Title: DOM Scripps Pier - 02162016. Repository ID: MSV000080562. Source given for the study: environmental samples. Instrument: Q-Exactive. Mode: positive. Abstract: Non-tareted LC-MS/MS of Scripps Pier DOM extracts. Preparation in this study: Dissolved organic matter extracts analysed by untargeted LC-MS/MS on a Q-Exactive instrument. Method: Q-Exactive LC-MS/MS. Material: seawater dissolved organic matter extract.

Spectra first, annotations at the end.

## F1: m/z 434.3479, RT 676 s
mid (8 to 33%): 81.0703 [C6H9+]	83.0494 [C5H7O+]	95.0856 [C7H11+]	97.0648 [C6H9O+]	101.0599 [C5H9O2+]	109.1012 [C8H13+]	119.0856 [C9H11+]	120.0892	129.0546 [C6H9O3+]	303.2317 [C20H31O2+]	385.2914
high (over 33%): 111.0442 [C6H7O2+]	111.1171 [C8H15+]	115.0756 [C6H11O2+]	143.0705 [C7H11O3+]	161.0811 [C7H13O4+]	175.0963 [C8H15O4+]	353.2688 [C21H37O4+]
## F2: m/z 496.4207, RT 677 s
low (up to 8%): 83.0858	85.1015 [C6H13+]	87.0442	93.0702	95.0856	109.1013 [C8H13+]	121.1013	123.0810	135.1160	195.1229	203.1423	239.1491	447.3465
mid (8 to 33%): 177.1125	479.3956 [C26H55O7+]
high (over 33%): 89.0599	133.0861	283.1751 [C12H27O7+]
## F3: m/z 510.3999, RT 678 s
low (up to 8%): 81.0702 [C6H9+]	83.0858 [C6H11+]	109.1016 [C8H13+]	111.1165 [C8H15+]	135.1167 [C10H15+]	351.3146	510.3976 [precursor]
mid (8 to 33%): 85.1015 [C6H13+]	95.0860 [C7H11+]	117.0549 [C5H9O3+]	177.1127 [C8H17O4+]	228.1964 [C13H26NO2+]	333.2799	385.2939	465.3781 [C25H53O7+]
high (over 33%): 89.0599 [C4H9O2+]	133.0860 [C6H13O3+]	283.1753 [C12H27O7+]

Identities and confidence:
F1 (434.3479): Ion C23H48NO6+, likely [M+NH4]+ of C23H44O6; structure open.
F2 (496.4207): Ion C26H58NO7+, likely [M+NH4]+ of C26H54O7; structure open. Likely class: Organooxygen compounds.
Chance of each structure for C26H54O7 [M+NH4]+: 3,6,9,12,15,18-Hexaoxadotriacontan-1-ol, CCCCCCCCCCCCCCOCCOCCOCCOCCOCCOCCO, p=30%; CCCCCCCCCCCCC(C)OCCOCCOCCOCCOCCOCCO (in silico), p=7%; none of these, p=63%
F3 (510.3999): Ion C26H56NO8+, likely [M+NH4]+ of C26H52O8; structure open.
Chance of each structure for C26H52O8 [M+NH4]+: CCCCCCCCCCCCCC(=O)OCCOCCOCCOCCOCCOCCO, p=11%; none of these, p=89%
